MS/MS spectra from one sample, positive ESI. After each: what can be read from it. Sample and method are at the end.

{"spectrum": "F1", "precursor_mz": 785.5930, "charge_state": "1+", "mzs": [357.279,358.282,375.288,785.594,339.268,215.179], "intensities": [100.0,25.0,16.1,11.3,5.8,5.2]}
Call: Composition C48H81O8+; not identified further. Likely class: Steroids and steroid derivatives. Estimated probability 1.00. RT 314 s.
Chance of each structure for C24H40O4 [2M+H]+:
  ChenoDeoxyCholic acid, CC(CCC(=O)O)C1CCC2C3C(O)CC4CC(O)CCC4(C)C3CCC12C (30%)
  Hyodeoxycholic acid, CC(CCC(=O)O)C1CCC2C3CC(O)C4CC(O)CCC4(C)C3CCC12C (6%)
  none of these (64%)
Fragment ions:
  785.594: C48H81O8+ precursor
  375.288: C24H39O3+
  357.279: C24H37O2+
  339.268: C24H35O+
  215.179: C16H23+

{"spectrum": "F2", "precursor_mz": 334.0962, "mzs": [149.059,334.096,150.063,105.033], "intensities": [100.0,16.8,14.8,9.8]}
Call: Unassigned. RT 318 s.

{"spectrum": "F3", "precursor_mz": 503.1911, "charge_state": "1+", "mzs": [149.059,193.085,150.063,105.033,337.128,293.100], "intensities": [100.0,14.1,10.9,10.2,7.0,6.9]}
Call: Ion C26H31O10+, likely [M+H]+ of C26H30O10; structure open. Likely class: Benzene and substituted derivatives. Estimated probability 0.99. RT 325 s.
Chance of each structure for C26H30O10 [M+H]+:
  O=C(CCC(=O)OCCOCCOC(=O)c1ccccc1)OCCOCCOC(=O)c1ccccc1 (in silico) (22%)
  none of these (78%)
Fragment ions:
  337.128: C17H21O7+
  193.085: C11H13O3+
  149.059: C9H9O2+
  105.033: C7H5O+

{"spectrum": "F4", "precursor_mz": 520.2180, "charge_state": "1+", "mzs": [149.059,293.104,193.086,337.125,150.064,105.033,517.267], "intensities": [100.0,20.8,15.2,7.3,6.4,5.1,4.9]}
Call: Composition C26H34NO10+; not identified further. Likely class: Benzene and substituted derivatives. Estimated probability 0.99. RT 326 s.
Fragment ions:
  293.104: C18H15NO3+•
  193.086: C11H13O3+
  149.059: C9H9O2+
  105.033: C7H5O+

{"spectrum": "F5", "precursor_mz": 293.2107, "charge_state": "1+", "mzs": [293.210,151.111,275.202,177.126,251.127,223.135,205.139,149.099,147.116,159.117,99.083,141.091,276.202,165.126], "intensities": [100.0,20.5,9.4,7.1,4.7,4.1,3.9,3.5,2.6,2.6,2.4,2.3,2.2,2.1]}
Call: Composition C18H29O3+; not identified further. Estimated probability 0.99. RT 330 s.
Chance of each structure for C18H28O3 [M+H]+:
  Mueggelone, CCC=CCC1OC1C=CC1CCCCCCCC(=O)O1 (7%)
  12,13(S)-EOTrE, CCC=CCC1OC1=CC=CCCCCCCCC(=O)O (5%)
  none of these (88%)
Fragment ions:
  293.210: C18H29O3+ precursor
  177.126: C12H17O+
  159.117: C12H15+
  151.111: C10H15O+
  147.116: C11H15+
  141.091: C8H13O2+

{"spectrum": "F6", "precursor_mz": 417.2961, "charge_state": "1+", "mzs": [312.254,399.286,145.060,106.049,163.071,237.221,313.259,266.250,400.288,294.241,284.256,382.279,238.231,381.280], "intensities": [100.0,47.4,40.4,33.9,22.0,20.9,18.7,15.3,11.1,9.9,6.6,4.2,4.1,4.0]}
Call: Ion C21H41N2O6+, likely [M+H]+ of C21H40N2O6; structure open. Likely class: Carboxylic acids and derivatives. Estimated probability 0.99. RT 332 s.
Chance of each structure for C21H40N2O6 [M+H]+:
  CCCCCCCCCCCCCC(O)CC(=O)NCC(=O)NC(CO)C(=O)O (in silico) (20%)
  CC(C)CCCCCCCCCCC(O)CC(=O)NCC(=O)NC(CO)C(=O)O (in silico) (4%)
  none of these (76%)
Fragment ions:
  399.286: C21H39N2O5+ (loss of H2O)
  312.254: C18H34NO3+
  237.221: C16H29O+
  163.071: C5H11N2O4+
  145.060: C5H9N2O3+
  106.049: C3H8NO3+

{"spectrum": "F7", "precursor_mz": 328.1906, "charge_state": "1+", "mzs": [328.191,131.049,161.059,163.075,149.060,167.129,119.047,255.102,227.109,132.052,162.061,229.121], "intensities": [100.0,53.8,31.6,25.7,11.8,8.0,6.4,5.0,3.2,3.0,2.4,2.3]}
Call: Composition C20H26NO3+; not identified further. Estimated probability 1.00. RT 333 s.
Fragment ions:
  328.191: C20H26NO3+ precursor
  163.075: C10H11O2+
  161.059: C10H9O2+
  149.060: C9H9O2+
  131.049: C9H7O+

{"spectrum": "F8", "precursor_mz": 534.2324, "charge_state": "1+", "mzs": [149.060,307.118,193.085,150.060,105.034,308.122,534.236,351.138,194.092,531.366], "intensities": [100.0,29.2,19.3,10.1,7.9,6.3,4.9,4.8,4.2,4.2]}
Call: Ion C27H36NO10+, likely [M+NH4]+ of C27H32O10; structure open. Estimated probability 0.97. RT 339 s.
Chance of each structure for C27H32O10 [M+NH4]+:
  O=C(CCCC(=O)OCCOCCOC(=O)c1ccccc1)OCCOCCOC(=O)c1ccccc1 (in silico) (20%)
  none of these (80%)
Fragment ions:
  534.236: C27H36NO10+ precursor
  307.118: C16H19O6+
  193.085: C11H13O3+
  149.060: C9H9O2+
  105.034: C7H5O+

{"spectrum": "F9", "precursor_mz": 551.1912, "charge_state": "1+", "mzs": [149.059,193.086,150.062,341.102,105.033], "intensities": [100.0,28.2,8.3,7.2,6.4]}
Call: Ion C30H31O10+, likely [M+H]+ of C30H30O10; structure open. Estimated probability 0.98. RT 353 s.
Chance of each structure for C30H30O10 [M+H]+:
  O=C(OCCOCCOC(=O)c1ccccc1C(=O)OCCOCCOC(=O)c1ccccc1)c1ccccc1 (in silico) (22%)
  none of these (78%)
Fragment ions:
  341.102: C19H17O6+
  193.086: C11H13O3+
  149.059: C9H9O2+
  105.033: C7H5O+

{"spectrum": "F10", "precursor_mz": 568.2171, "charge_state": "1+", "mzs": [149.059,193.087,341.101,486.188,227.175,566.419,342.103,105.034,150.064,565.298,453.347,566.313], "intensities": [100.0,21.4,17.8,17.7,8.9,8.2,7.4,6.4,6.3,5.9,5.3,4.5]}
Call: Ion C30H34NO10+, likely [M+NH4]+ of C30H30O10; structure open. Estimated probability 0.95. RT 354 s.
Chance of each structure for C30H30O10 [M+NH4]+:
  O=C(OCCOCCOC(=O)c1ccccc1C(=O)OCCOCCOC(=O)c1ccccc1)c1ccccc1 (in silico) (15%)
  O=C(OCCOCCOC(=O)c1ccc(C(=O)OCCOCCOC(=O)c2ccccc2)cc1)c1ccccc1 (in silico) (6%)
  none of these (79%)
Fragment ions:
  341.101: C19H17O6+
  149.059: C9H9O2+
  105.034: C7H5O+

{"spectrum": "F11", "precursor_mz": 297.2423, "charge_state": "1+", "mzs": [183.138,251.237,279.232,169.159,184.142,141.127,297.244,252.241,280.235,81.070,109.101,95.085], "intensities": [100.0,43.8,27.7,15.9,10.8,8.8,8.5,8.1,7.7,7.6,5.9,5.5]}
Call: Composition C18H33O3+; not identified further. Estimated probability 0.99. RT 376 s.
Fragment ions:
  297.244: C18H33O3+ precursor
  279.232: C18H31O2+ (loss of H2O)
  251.237: C17H31O+ (loss of CH2O2)
  183.138: C11H19O2+
  169.159: C11H21O+
  141.127: C9H17O+
  109.101: C8H13+
  95.085: C7H11+
  81.070: C6H9+

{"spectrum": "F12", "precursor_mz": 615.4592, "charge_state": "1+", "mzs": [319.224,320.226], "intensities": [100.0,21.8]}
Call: Composition C36H64NaO6+; not identified further. Likely class: Fatty Acyls. Estimated probability 0.96. RT 376 s.
Fragment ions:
  319.224: C18H32NaO3+

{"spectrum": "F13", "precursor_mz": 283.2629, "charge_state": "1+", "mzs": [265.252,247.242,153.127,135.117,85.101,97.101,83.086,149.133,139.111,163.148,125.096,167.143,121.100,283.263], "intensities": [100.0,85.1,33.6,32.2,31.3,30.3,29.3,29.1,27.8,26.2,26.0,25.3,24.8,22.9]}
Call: Composition C18H35O2+; not identified further. Estimated probability 1.00. RT 383 s.
Fragment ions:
  283.263: C18H35O2+ precursor
  265.252: C18H33O+ (loss of H2O)
  247.242: C18H31+ (loss of 2 H2O)
  167.143: C11H19O+
  153.127: C10H17O+
  149.133: C11H17+
  139.111: C9H15O+
  135.117: C10H15+
  125.096: C8H13O+
  121.100: C9H13+
  97.101: C7H13+
  85.101: C6H13+
  83.086: C6H11+

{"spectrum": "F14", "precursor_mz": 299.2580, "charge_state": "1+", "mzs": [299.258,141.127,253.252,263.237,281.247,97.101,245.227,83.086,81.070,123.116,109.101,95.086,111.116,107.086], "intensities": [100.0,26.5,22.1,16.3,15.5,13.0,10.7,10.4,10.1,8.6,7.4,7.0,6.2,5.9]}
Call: Composition C18H35O3+; not identified further. Estimated probability 1.00. RT 393 s.
Fragment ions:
  299.258: C18H35O3+ precursor
  281.247: C18H33O2+ (loss of H2O)
  263.237: C18H31O+ (loss of 2 H2O)
  253.252: C17H33O+ (loss of CH2O2)
  245.227: C18H29+ (loss of 3 H2O)
  141.127: C9H17O+
  123.116: C9H15+
  111.116: C8H15+
  109.101: C8H13+
  107.086: C8H11+
  97.101: C7H13+
  95.086: C7H11+
  83.086: C6H11+
  81.070: C6H9+

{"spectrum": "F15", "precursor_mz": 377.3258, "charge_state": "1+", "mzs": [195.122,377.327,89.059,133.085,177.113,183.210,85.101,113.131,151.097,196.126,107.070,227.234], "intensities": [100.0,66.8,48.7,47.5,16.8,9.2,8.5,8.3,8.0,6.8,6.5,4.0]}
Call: Ion C21H45O5+, likely [M+H]+ of C21H44O5; structure open. Likely class: Organooxygen compounds. Estimated probability 0.98. RT 404 s.
Chance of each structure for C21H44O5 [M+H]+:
  2-[2-[2-(2-tridecoxyethoxy)ethoxy]ethoxy]ethanol, CCCCCCCCCCCCCOCCOCCOCCOCCO (43%)
  2-[2-[2-[2-(11-methyldodecoxy)ethoxy]ethoxy]ethoxy]ethanol, CC(C)CCCCCCCCCCOCCOCCOCCOCCO (5%)
  none of these (52%)
Fragment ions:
  377.327: C21H45O5+ precursor
  195.122: C8H19O5+
  183.210: C13H27+
  151.097: C6H15O4+
  107.070: C4H11O3+
  85.101: C6H13+

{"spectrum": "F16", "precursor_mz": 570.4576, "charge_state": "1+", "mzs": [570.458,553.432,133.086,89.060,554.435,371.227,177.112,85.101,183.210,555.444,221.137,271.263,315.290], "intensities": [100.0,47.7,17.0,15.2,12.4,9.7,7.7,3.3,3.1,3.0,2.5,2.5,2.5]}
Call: Ion C29H64NO9+, likely [M+NH4]+ of C29H60O9; structure open. Likely class: Organooxygen compounds. Estimated probability 0.97. RT 405 s.
Chance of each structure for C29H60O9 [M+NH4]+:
  CCCCCCCCCCCCCOCCOCCOCCOCCOCCOCCOCCOCCO (33%)
  CC(C)CCCCCCCCCCOCCOCCOCCOCCOCCOCCOCCOCCO (7%)
  none of these (60%)
Fragment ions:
  570.458: C29H64NO9+ precursor
  553.432: C29H61O9+ (loss of NH3)
  371.227: C16H35O9+
  271.263: C17H35O2+
  183.210: C13H27+
  177.112: C8H17O4+
  133.086: C6H13O3+
  89.060: C4H9O2+
  85.101: C6H13+

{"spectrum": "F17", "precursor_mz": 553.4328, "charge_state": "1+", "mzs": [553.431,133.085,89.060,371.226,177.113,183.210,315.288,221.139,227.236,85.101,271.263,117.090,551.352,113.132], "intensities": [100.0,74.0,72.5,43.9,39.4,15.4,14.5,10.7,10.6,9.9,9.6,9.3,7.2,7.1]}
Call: Ion C29H61O9+, likely [M+H]+ of C29H60O9; structure open. Likely class: Organooxygen compounds. Estimated probability 0.97. RT 405 s.
Chance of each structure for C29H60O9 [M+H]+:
  CCCCCCCCCCCCCOCCOCCOCCOCCOCCOCCOCCOCCO (36%)
  CC(C)CCCCCCCCCCOCCOCCOCCOCCOCCOCCOCCOCCO (5%)
  none of these (59%)
Fragment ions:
  553.431: C29H61O9+ precursor
  371.226: C16H35O9+
  315.288: C19H39O3+
  271.263: C17H35O2+
  227.236: C15H31O+
  221.139: C10H21O5+
  183.210: C13H27+
  133.085: C6H13O3+
  117.090: C6H13O2+
  113.132: C8H17+
  89.060: C4H9O2+
  85.101: C6H13+

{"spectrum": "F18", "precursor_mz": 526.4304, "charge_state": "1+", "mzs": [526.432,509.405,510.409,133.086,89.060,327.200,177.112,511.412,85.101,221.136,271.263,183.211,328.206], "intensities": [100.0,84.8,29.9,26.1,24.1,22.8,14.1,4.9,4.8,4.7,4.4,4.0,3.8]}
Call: Ion C27H60NO8+, likely [M+NH4]+ of C27H56O8; structure open. Likely class: Organooxygen compounds. Estimated probability 0.92. RT 406 s.
Chance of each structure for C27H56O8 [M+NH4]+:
  CCCCCCCCCCCCCOCCOCCOCCOCCOCCOCCOCCO (23%)
  CC(C)CCCCCCCCCCOCCOCCOCCOCCOCCOCCOCCO (16%)
  none of these (61%)
Fragment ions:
  526.432: C27H60NO8+ precursor
  509.405: C27H57O8+ (loss of NH3)
  327.200: C14H31O8+
  271.263: C17H35O2+
  85.101: C6H13+

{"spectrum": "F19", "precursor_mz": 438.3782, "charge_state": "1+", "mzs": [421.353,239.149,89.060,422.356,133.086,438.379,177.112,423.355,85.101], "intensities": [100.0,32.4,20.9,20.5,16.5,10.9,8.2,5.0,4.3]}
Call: Ion C23H52NO6+, likely [M+NH4]+ of C23H48O6; structure open. Estimated probability 0.97. RT 408 s.
Chance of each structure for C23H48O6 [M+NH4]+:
  2-[2-[2-[2-(2-tridecoxyethoxy)ethoxy]ethoxy]ethoxy]ethanol, CCCCCCCCCCCCCOCCOCCOCCOCCOCCO (37%)
  CCCCCCCCCCC(C)COCCOCCOCCOCCOCCO (in silico) (3%)
  none of these (60%)
Fragment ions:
  438.379: C23H52NO6+ precursor
  421.353: C23H49O6+ (loss of NH3)
  239.149: C10H23O6+
  85.101: C6H13+

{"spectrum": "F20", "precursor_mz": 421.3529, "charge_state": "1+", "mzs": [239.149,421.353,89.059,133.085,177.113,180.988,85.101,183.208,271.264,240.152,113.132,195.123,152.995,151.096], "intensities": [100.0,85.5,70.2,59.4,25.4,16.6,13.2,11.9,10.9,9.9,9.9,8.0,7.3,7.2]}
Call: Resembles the [M+H]+ spectrum of Laureth-5 (CCCCCCCCCCCCOCCOCCOCCOCCOCCO, m/z 407.3367); the precursor differs by +CH2. So [M+H]+ of C23H48O6. Suggests one more CH2 (methylated form or homolog). The scaffold is a hypothesis. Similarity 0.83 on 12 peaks. May be an in-source fragment of F19. RT 408 s.
Fragment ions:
  421.353: C23H49O6+ precursor
  239.149: C10H23O6+
  195.123: C8H19O5+
  151.096: C6H15O4+
  113.132: C8H17+
  85.101: C6H13+

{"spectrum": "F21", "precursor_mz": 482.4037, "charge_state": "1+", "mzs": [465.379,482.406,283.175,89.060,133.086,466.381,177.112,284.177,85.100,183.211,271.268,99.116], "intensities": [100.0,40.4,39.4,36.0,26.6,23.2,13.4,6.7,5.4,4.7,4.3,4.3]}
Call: Ion C25H56NO7+, likely [M+NH4]+ of C25H52O7; structure open. Likely class: Organooxygen compounds. Estimated probability 0.90. RT 408 s.
Chance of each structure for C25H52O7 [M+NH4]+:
  CCCCCCCCCCCCCOCCOCCOCCOCCOCCOCCO (33%)
  CC(C)CCCCCCCCCCOCCOCCOCCOCCOCCOCCO (15%)
  none of these (52%)
Fragment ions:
  482.406: C25H56NO7+ precursor
  465.379: C25H53O7+ (loss of NH3)
  283.175: C12H27O7+
  183.211: C13H27+
  99.116: C7H15+
  85.100: C6H13+

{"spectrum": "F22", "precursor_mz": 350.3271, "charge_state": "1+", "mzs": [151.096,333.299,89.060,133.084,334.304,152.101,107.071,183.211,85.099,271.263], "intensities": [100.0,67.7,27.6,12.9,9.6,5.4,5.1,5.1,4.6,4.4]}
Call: Ion C19H44NO4+, likely [M+NH4]+ of C19H40O4; structure open. Likely class: Organooxygen compounds. Estimated probability 0.96. RT 409 s.
Chance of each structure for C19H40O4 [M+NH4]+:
  2-[2-(2-tridecoxyethoxy)ethoxy]ethanol, CCCCCCCCCCCCCOCCOCCOCCO (50%)
  none of these (50%)
Fragment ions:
  333.299: C19H41O4+ (loss of NH3)
  271.263: C17H35O2+ (loss of C2H9NO2)
  183.211: C13H27+
  151.096: C6H15O4+
  107.071: C4H11O3+

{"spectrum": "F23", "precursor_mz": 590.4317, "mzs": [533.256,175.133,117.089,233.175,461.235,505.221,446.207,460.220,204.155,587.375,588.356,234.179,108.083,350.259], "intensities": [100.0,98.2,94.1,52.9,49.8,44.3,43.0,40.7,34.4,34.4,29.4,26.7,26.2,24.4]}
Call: No annotation. RT 444 s.

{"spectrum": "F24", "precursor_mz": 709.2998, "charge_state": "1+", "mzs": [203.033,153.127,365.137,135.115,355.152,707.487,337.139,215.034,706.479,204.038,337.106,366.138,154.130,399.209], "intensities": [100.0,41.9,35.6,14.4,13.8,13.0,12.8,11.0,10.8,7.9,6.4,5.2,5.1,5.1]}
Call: Composition C42H45O10+; not identified further. Estimated probability 0.97. RT 445 s.
Chance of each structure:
  Epoxybergamottin, CC(=CCOc1c2ccoc2cc2oc(=O)ccc12)CCC1OC1(C)C as [2M+H]+ (25%)
  Lansiumarin C, C=C(C)C(O)CCC(C)=CCOc1c2occc2cc2ccc(=O)oc12 as [2M+H]+ (13%)
  C=C(C)C(CCC(C)=CCOc1c2ccoc2cc2oc(=O)ccc12)OC(C)(C)C(O)CCC(C)=CCOc1c2ccoc2cc2oc(=O)ccc12 as [M+H]+ (10%)
  CC(=CCOc1c2c(cc3occc13)OC1(C=C2)OC(CCC(C)=CCOc2c3ccoc3cc3oc(=O)ccc23)C(C)(C)O1)CCC1OC1(C)C as [M+H]+ (6%)
  CC(=CCOc1c2occc2cc2ccc(=O)oc12)CCC1OC1(C)C as [2M+H]+ (6%)
  none of these (40%)
Fragment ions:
  399.209: C31H27+
  365.137: C22H21O5+
  355.152: C21H23O5+
  337.106: C20H17O5+
  215.034: C12H7O4+
  203.033: C11H7O4+
  153.127: C10H17O+

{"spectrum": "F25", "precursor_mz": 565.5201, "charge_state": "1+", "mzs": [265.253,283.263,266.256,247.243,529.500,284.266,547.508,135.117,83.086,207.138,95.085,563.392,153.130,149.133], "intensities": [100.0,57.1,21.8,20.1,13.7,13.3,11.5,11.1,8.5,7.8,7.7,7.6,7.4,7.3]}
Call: Composition C36H69O4+; not identified further. Estimated probability 1.00. RT 459 s.
Fragment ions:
  547.508: C36H67O3+ (loss of H2O)
  283.263: C18H35O2+
  265.253: C18H33O+
  207.138: C13H19O2+
  149.133: C11H17+
  135.117: C10H15+
  95.085: C7H11+
  83.086: C6H11+

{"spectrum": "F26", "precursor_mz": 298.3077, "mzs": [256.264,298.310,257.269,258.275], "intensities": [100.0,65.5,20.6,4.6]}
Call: Unassigned. RT 471 s.

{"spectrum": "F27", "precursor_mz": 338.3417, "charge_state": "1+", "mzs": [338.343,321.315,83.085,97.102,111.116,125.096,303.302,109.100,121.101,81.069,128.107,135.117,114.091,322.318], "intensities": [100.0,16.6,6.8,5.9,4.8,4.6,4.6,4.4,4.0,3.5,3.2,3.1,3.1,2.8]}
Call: Ion C22H44NO+, likely [M+H]+ of C22H43NO; structure open. Likely class: Fatty Acyls. Estimated probability 0.96. RT 498 s.
Fragment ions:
  338.343: C22H44NO+ precursor
  321.315: C22H41O+ (loss of NH3)
  135.117: C10H15+
  128.107: C7H14NO+
  125.096: C8H13O+
  121.101: C9H13+
  114.091: C6H12NO+
  109.100: C8H13+
  97.102: C7H13+
  83.085: C6H11+
  81.069: C6H9+

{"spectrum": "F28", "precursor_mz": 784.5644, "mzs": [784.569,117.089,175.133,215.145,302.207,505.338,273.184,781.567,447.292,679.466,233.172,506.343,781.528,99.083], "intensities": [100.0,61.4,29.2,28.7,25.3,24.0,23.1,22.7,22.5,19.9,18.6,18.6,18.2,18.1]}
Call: Unknown. RT 512 s.

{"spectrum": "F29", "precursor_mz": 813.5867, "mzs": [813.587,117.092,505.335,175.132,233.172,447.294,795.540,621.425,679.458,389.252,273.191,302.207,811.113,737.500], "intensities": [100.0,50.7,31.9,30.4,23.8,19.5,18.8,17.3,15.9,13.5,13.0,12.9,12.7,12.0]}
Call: Unknown. RT 523 s.

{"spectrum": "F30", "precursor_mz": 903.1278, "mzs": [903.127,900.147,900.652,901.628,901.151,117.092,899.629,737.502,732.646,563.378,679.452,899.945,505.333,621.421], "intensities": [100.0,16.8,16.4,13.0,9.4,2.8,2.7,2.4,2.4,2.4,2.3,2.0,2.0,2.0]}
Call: Unknown. RT 556 s.

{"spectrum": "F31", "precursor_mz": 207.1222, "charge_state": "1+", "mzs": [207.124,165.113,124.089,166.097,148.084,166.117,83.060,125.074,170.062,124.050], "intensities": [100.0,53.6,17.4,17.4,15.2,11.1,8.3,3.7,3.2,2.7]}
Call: Composition C10H15N4O+; not identified further. Estimated probability 0.92. RT 566 s.
Fragment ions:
  207.124: C10H15N4O+ precursor
  166.097: C8H12N3O+ (loss of C2H3N)
  165.113: C8H13N4+ (loss of C2H2O)
  124.050: C5H6N3O+ (loss of C5H9N)
  83.060: C4H7N2+

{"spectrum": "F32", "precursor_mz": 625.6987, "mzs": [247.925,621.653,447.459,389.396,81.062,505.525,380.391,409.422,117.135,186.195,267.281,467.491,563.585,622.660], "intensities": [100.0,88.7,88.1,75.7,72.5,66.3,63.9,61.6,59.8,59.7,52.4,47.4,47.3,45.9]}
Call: No annotation. RT 576 s.

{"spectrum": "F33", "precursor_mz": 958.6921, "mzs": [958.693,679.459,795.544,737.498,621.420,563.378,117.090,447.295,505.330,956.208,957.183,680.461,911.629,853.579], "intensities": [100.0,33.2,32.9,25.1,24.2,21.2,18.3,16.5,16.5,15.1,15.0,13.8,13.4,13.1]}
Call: Unassigned. RT 584 s.

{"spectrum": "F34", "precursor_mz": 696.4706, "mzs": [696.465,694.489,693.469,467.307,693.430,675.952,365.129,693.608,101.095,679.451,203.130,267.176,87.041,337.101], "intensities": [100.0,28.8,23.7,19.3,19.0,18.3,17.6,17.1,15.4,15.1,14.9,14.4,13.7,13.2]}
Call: Unknown. RT 622 s.

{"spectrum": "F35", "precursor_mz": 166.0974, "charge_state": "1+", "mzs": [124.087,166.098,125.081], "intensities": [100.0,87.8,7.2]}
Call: Ion C8H12N3O+, likely [M+H]+ of C8H11N3O; structure open. Likely class: Organonitrogen compounds. Estimated probability 0.96. RT 661 s.
Chance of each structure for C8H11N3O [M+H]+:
  N-(4,6-dimethylpyrimidin-2-yl)acetamide, CC(=O)Nc1nc(C)cc(C)n1 (5%)
  N-(2,5-dimethylpyrimidin-4-yl)acetamide, CC(=O)Nc1nc(C)ncc1C (in silico) (5%)
  none of these (90%)
Fragment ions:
  166.098: C8H12N3O+ precursor
  124.087: C6H10N3+ (loss of C2H2O)

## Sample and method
Sample origin: Homo sapiens
Acquired on: maXis
Material: feces
Title: Danone fermentation study
Keywords: fecal, fermentation, fermented foods
